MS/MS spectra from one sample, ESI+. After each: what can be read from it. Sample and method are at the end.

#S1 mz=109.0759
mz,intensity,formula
109.0758,845,precursor
94.0774,175,
94.0524,51,
92.0489,401,C6H6N+ loss of NH3
82.0836,46,
82.0518,854,
81.0566,354,
69.0427,69,
68.0494,999,C4H6N+ loss of C2H3N
67.0715,26,
67.0419,456,
55.0546,585,C4H7+ loss of C2H2N2
55.0408,111,
54.0337,228,C3H4N+ loss of C3H5N
42.0341,671,C2H4N+ loss of C4H5N
41.0379,53,C3H5+ loss of C3H4N2
41.0268,48,
What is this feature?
Ion formula C6H9N2+; adduct and structure open. Retention 31.6 min.

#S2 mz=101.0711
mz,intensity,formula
84.0743,36,
84.0445,367,C4H6NO+ loss of NH3
56.0833,33,
56.0502,999,C3H6N+ loss of CH3NO
55.0184,38,
44.0491,47,C2H6N+ loss of C2H3NO
41.0384,174,C3H5+ loss of CH4N2O
What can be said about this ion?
Ion formula C4H9N2O+; adduct and structure open. Retention 33.6 min.

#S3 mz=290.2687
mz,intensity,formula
290.2676,999,precursor
272.2568,17,
242.2469,641,C15H32NO+ loss of CH4O2
212.2361,45,C14H30N+ loss of C2H6O3
122.0813,105,C4H12NO3+ loss of C12H24
118.0838,113,
88.0753,117,C4H10NO+
78.9845,27,
74.0803,17,
74.0591,220,C3H8NO+
71.0839,25,
58.0657,36,C3H8N+
57.0700,58,C4H9+
44.0506,113,
43.0538,13,
Best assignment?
Ion formula C16H36NO3+; adduct and structure open. Retention 29.9 min.
Chance of each structure for C16H35NO3 [M+H]+: N,N-bis(2-hydroxyethyl)dodecan-1-amine oxide, CCCCCCCCCCCC[N+]([O-])(CCO)CCO 52% | other 48%

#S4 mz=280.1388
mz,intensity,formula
262.1273,462,C11H20NO6+ loss of H2O
244.1171,999,C11H18NO5+ loss of 2 H2O
234.1306,70,
216.1224,931,C10H18NO4+ loss of CH2O2 + H2O
198.1103,407,
196.0970,107,C10H14NO3+ loss of CH8O4
161.0665,47,
154.0862,47,C8H12NO2+ loss of C3H10O5
150.0910,180,C9H12NO+ loss of C2H10O6
145.0520,49,
143.0563,205,
130.0855,305,C6H12NO2+ loss of C5H10O5
127.0395,187,
118.0865,490,C5H12NO2+ loss of C6H10O5
114.0920,94,C6H12NO+ loss of C5H10O6
103.0391,55,
102.0916,55,C5H12NO+ loss of C6H10O6
87.0315,46,
85.0279,58,C4H5O2+ loss of C7H17NO5
84.0796,100,
72.0814,533,C4H10N+
69.0344,82,
Identity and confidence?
Level 3: related to the [M+H]+ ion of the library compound, CC(C)(C)C(N)C(=O)OCC(=O)C(O)C(O)C(O)CO, with -CH2 (-14.0157 Da). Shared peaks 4, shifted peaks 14. That gives C11H21NO7 ([M+H]+). Treat the relationship as a lead only. Retention 28.3 min.

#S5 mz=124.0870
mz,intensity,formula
124.0870,808,precursor
109.0599,35,
107.0613,93,
97.0773,94,
96.0682,148,
95.0613,60,C5H7N2+ loss of CH3N
93.0444,21,
83.0603,999,C4H7N2+ loss of C2H3N
82.0526,187,
81.0441,95,C4H5N2+ loss of C2H5N
80.0496,85,C5H6N+ loss of CH4N2
79.0531,53,
66.0342,77,C4H4N+ loss of C2H6N2
56.0498,560,C3H6N+ loss of C3H4N2
54.0355,28,
42.0346,317,C2H4N+ loss of C4H6N2
Identity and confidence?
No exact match. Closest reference: 2,3,5-Trimethylpyrazine, Cc1cnc(C)c(C)n1 ([M+H]+ 123.0917), shifted by +0.9952 (+N -CH). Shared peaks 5, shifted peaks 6. Likely C6H9N3, observed as [M+H]+. The scaffold is a hypothesis. Retention 31.4 min.

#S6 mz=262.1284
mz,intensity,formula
262.1301,79,precursor
244.1163,395,C11H18NO5+ loss of H2O
216.1220,999,C10H18NO4+ loss of CH2O2
214.2127,91,
198.1117,432,C10H16NO3+ loss of CH2O2 + H2O
196.0954,76,
161.0665,177,
150.0912,111,C9H12NO+ loss of C2H8O5
143.0575,210,
142.0858,87,C7H12NO2+ loss of C4H8O4
130.0859,85,C6H12NO2+ loss of C5H8O4
118.0861,113,C5H12NO2+ loss of C6H8O4
102.0902,200,
97.0291,112,C5H5O2+ loss of C6H15NO4
96.0808,74,C6H10N+ loss of C5H10O6
87.0316,135,
85.0276,134,C4H5O2+ loss of C7H15NO4
84.0812,340,C5H10N+ loss of C6H10O6
73.0290,137,C3H5O2+ loss of C8H15NO4
72.0809,539,C4H10N+ loss of C7H10O6
69.0323,71,
55.0183,100,C3H3O+
Identity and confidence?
Ion formula C11H20NO6+; adduct and structure open. Likely class: Carboxylic acids and derivatives. Possibly an in-source product of S4. Retention 28.3 min.

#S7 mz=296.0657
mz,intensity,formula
296.0657,104,precursor
278.1375,24,
236.9896,197,
204.1023,79,
177.1279,44,
172.0888,61,
160.1205,46,
104.1076,999,C5H14NO+ choline
95.0853,53,C7H11+
86.0961,401,C5H12N+
71.0725,86,
What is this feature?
Best structure, with high confidence: Glycero-3-phosphocholine, C[N+](C)(C)CCOP(=O)([O-])OCC(O)CO (C8H20NO6P, [M+K]+). Likely class: Glycerophospholipids. Retention 35.0 min.
Chance of each structure for C8H20NO6P [M+K]+: Glycero-3-phosphocholine, C[N+](C)(C)CCOP(=O)([O-])OCC(O)CO 93% | other 7%

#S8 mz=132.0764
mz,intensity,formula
132.0766,22,precursor
90.0548,248,C3H8NO2+ loss of CH2N2
87.0548,30,
44.0502,999,C2H6N+ loss of C2H4N2O2
43.0297,148,
What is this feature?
Best structure, with high confidence: Creatine, CN(CC(=O)O)C(=N)N (C4H9N3O2, [M+H]+). Retention 28.6 min.
Chance of each structure for C4H9N3O2 [M+H]+: Creatine, CN(CC(=O)O)C(=N)N 91% | other 9%

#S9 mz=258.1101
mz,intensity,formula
184.0714,185,
166.0596,40,
124.9983,153,
104.1071,999,C5H14NO+ loss of C3H7O5P
86.0957,128,C5H12N+ loss of C3H9O6P
What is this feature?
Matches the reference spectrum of Glycero-3-phosphocholine. Formula C8H20NO6P, ion [M+H]+, structure C[N+](C)(C)CCOP(=O)([O-])OCC(O)CO. Belongs to Lipids and lipid-like molecules > Glycerophospholipids. Retention 34.2 min.

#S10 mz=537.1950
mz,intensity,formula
537.1957,84,precursor
281.0936,25,
280.0904,999,
221.0195,155,
104.1068,266,C5H14NO+
86.0962,24,
What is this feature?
Ion formula C16H40N2NaO12P2+; adduct and structure open. Likely class: Glycerophospholipids. Retention 34.5 min.

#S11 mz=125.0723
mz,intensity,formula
125.0698,277,precursor
96.0682,132,
84.0446,685,C4H6NO+ loss of C2H3N
83.0606,55,C4H7N2+ loss of C2H2O
82.0504,79,
57.0711,201,
43.0390,495,
42.0343,999,C2H4N+ loss of C4H5NO
Best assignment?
Ion formula C6H9N2O+; adduct and structure open. Retention 30.2 min.

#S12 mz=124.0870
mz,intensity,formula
124.0867,604,precursor
109.0617,67,
107.0598,142,C6H7N2+ loss of NH3
97.0761,152,C5H9N2+ loss of HCN
96.0676,111,
93.0449,36,
83.0604,999,C4H7N2+ loss of C2H3N
82.0543,47,
81.0448,139,C4H5N2+ loss of C2H5N
80.0491,68,C5H6N+ loss of CH4N2
70.0649,40,
68.0490,22,
66.0335,54,C4H4N+ loss of C2H6N2
56.0497,549,C3H6N+ loss of C3H4N2
54.0337,25,C3H4N+ loss of C3H6N2
42.0343,459,C2H4N+ loss of C4H6N2
What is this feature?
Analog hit: 2,3,5-Trimethylpyrazine | Cc1cnc(C)c(C)n1 | [M+H]+ | delta +0.9952 | +N -CH. (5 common, 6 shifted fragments) So [M+H]+ of C6H9N3. The link is tentative. Retention 33.0 min.

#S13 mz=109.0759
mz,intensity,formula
109.0768,999,precursor
92.0491,695,C6H6N+ loss of NH3
82.0643,426,C5H8N+ loss of HCN
82.0524,557,
81.0592,533,
80.0490,257,C5H6N+ loss of CH3N
69.0563,87,
69.0436,21,
68.0495,214,C4H6N+ loss of C2H3N
68.0350,39,
67.0523,142,
67.0418,280,
56.0488,70,C3H6N+ loss of C3H3N
55.0547,236,C4H7+ loss of C2H2N2
55.0419,120,
53.0377,66,C4H5+ loss of C2H4N2
42.0337,64,C2H4N+ loss of C4H5N
41.0391,824,C3H5+ loss of C3H4N2
What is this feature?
Ion formula C6H9N2+; adduct and structure open. Retention 32.2 min.

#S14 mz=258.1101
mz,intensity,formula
258.1090,26,precursor
184.0727,90,C5H15NO4P+ loss of C3H6O2
166.0620,37,C5H13NO3P+ loss of C3H8O3
124.9997,172,C2H6O4P+ loss of C6H15NO2
104.1072,999,C5H14NO+ loss of C3H7O5P
86.0965,135,C5H12N+ loss of C3H9O6P
60.0812,46,C3H10N+ loss of C5H11O6P
What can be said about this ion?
C8H20NO6P, seen as [M+H]+. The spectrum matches Glycero-3-phosphocholine, C[N+](C)(C)CCOP(=O)([O-])OCC(O)CO (MSI level 2). Retention 34.7 min.

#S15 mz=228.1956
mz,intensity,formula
157.0820,53,
121.1088,28,
121.0631,440,
111.0787,293,
105.0695,68,C8H9+ loss of C5H17NO2
95.0851,270,C7H11+ loss of C6H15NO2
83.0854,999,C6H11+ loss of C7H15NO2
82.0282,307,C4H4NO+ loss of C9H22O
81.0712,117,
74.0419,153,
71.8971,56,
69.0687,322,
59.0489,359,C3H7O+ loss of C10H19NO
55.0533,270,C4H7+ loss of C9H19NO2
Identity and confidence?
Ion formula C13H26NO2+; adduct and structure open. Retention 28.2 min.

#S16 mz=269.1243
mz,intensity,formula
252.0642,40,
251.1109,43,
224.2187,42,
211.0911,35,
181.1068,23,
164.0779,69,
156.0765,457,C6H10N3O2+ from *NC(Cc1cnc[nH]1)C(=O)O
120.0124,69,
114.0536,104,
112.0860,29,
110.0713,999,C5H8N3+ histidine immonium
93.0440,71,C5H5N2+ loss of C6H12N2O4
83.0614,53,
73.0377,31,
72.9960,28,
72.0432,109,
44.0498,37,
What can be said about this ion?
N-Acetyl-L-carnosine, C11H16N4O4, [M+H]+, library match (level 2). SMILES CC(=O)NCCC(=O)NC(Cc1cnc[nH]1)C(=O)O. Compound class: Organic acids and derivatives / Peptidomimetics. Retention 33.1 min.

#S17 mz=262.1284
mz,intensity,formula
262.1275,384,precursor
244.1153,496,
216.1212,645,
203.0567,67,
198.1120,420,C10H16NO3+ loss of CH2O2 + H2O
161.0676,73,
150.0919,119,C9H12NO+ loss of C2H8O5
142.0469,68,
138.0890,68,
127.0379,187,C6H7O3+ loss of C5H13NO3
118.0855,110,C5H12NO2+ loss of C6H8O4
113.0233,61,C5H5O3+ loss of C6H15NO3
112.0373,78,
99.0453,77,
97.0275,133,C5H5O2+ loss of C6H15NO4
87.0312,90,
86.0970,64,C5H12N+ loss of C6H8O6
85.0288,999,C4H5O2+ loss of C7H15NO4
84.0808,260,C5H10N+ loss of C6H10O6
72.0815,618,C4H10N+ loss of C7H10O6
60.0811,202,C3H10N+
43.0556,83,
What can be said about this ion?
Level 3: CAR 4:1;O2 | C11H19NO6 | [M+H]+. Retention 29.4 min.

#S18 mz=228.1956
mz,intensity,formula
151.1444,373,
133.0960,75,
132.1096,30,
132.0655,505,
109.1013,432,C8H13+ loss of C5H13NO2
95.0851,342,C7H11+ loss of C6H15NO2
88.1003,21,
88.0729,372,
83.0849,68,C6H11+ loss of C7H15NO2
70.0651,999,C4H8N+ loss of C9H18O2
69.0691,444,C5H9+ loss of C8H17NO2
67.0544,347,C5H7+ loss of C8H19NO2
55.0532,78,C4H7+ loss of C9H19NO2
What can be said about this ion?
Ion formula C13H26NO2+; adduct and structure open. Retention 34.1 min.

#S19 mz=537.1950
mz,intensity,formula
537.1938,116,precursor
281.0942,50,
280.0908,999,C8H20NNaO6P+
221.0179,115,
104.1071,279,C5H14NO+
86.0965,29,
Which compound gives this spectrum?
Ion formula C16H40N2NaO12P2+; adduct and structure open. Likely class: Glycerophospholipids. Retention 35.1 min.

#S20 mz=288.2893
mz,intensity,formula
288.2899,999,precursor
270.3107,20,
270.2739,114,
213.1963,23,
136.0360,28,
116.0726,19,
106.0867,208,
97.0628,95,
92.0966,14,
92.0712,134,
88.0750,432,
85.1017,221,C6H13+
77.0383,121,
71.0864,70,C5H11+
57.0705,292,C4H9+
43.0541,213,C3H7+
What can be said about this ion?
Ion formula C17H38NO2+; adduct and structure open. Retention 29.9 min.

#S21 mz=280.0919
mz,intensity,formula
280.0921,41,precursor
221.0176,999,C5H11NaO6P+ from *CCOP(=O)([O-])OCC(O)CO
104.1065,535,C5H14NO+ choline
86.0961,163,C5H12N+ loss of C3H8NaO6P
What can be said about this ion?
Best structure, with high confidence: Glycero-3-phosphocholine, C[N+](C)(C)CCOP(=O)([O-])OCC(O)CO (C8H20NO6P, [M+Na]+). Likely class: Glycerophospholipids. Retention 34.8 min.
Chance of each structure for C8H20NO6P [M+Na]+: Glycero-3-phosphocholine, C[N+](C)(C)CCOP(=O)([O-])OCC(O)CO 98% | other 2%

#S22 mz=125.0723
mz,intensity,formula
125.0697,689,precursor
107.0609,158,C6H7N2+ loss of H2O
96.1097,145,
96.0155,235,
84.0449,945,C4H6NO+ loss of C2H3N
83.0572,176,
77.0413,196,
57.0330,296,C3H5O+ loss of C3H4N2
56.0492,135,C3H6N+ loss of C3H3NO
43.0364,93,
43.0178,297,C2H3O+ loss of C4H6N2
42.0341,999,C2H4N+ loss of C4H5NO
What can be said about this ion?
Ion formula C6H9N2O+; adduct and structure open. Retention 31.1 min.

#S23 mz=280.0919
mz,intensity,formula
280.0932,59,precursor
221.0178,999,C5H11NaO6P+ from *CCOP(=O)([O-])OCC(O)CO
205.0121,23,
104.1071,735,C5H14NO+ choline
95.0142,31,
86.0963,382,C5H12N+ loss of C3H8NaO6P
Which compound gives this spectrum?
Best structure, with high confidence: Glycero-3-phosphocholine, C[N+](C)(C)CCOP(=O)([O-])OCC(O)CO (C8H20NO6P, [M+Na]+). Likely class: Glycerophospholipids. Retention 34.3 min.
Chance of each structure for C8H20NO6P [M+Na]+: Glycero-3-phosphocholine, C[N+](C)(C)CCOP(=O)([O-])OCC(O)CO 98% | other 2%

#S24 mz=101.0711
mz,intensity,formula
84.0443,421,C4H6NO+ loss of NH3
73.0852,49,
56.0498,999,C3H6N+ loss of CH3NO
45.0475,25,
41.0386,126,C3H5+ loss of CH4N2O
Identity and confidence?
Ion formula C4H9N2O+; adduct and structure open. Retention 33.1 min.

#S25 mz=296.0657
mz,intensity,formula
296.0660,30,precursor
236.9924,112,C5H11KO6P+ from *CCOP(=O)([O-])OCC(O)CO
192.0624,32,
177.9745,28,
165.0900,27,
132.0520,28,
104.1063,999,C5H14NO+ choline
86.0963,443,C5H12N+
60.0809,33,
40.9605,22,
Identity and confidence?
Best structure, with high confidence: Glycero-3-phosphocholine, C[N+](C)(C)CCOP(=O)([O-])OCC(O)CO (C8H20NO6P, [M+K]+). Likely class: Glycerophospholipids. Retention 34.4 min.
Chance of each structure for C8H20NO6P [M+K]+: Glycero-3-phosphocholine, C[N+](C)(C)CCOP(=O)([O-])OCC(O)CO 94% | other 6%

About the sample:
Sample origin: Homo sapiens
Acquired on: 6545 Q-TOF LC/MS
Study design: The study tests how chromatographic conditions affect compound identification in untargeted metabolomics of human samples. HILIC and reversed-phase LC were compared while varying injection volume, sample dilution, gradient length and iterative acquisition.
Dose: 10 uL injection
Data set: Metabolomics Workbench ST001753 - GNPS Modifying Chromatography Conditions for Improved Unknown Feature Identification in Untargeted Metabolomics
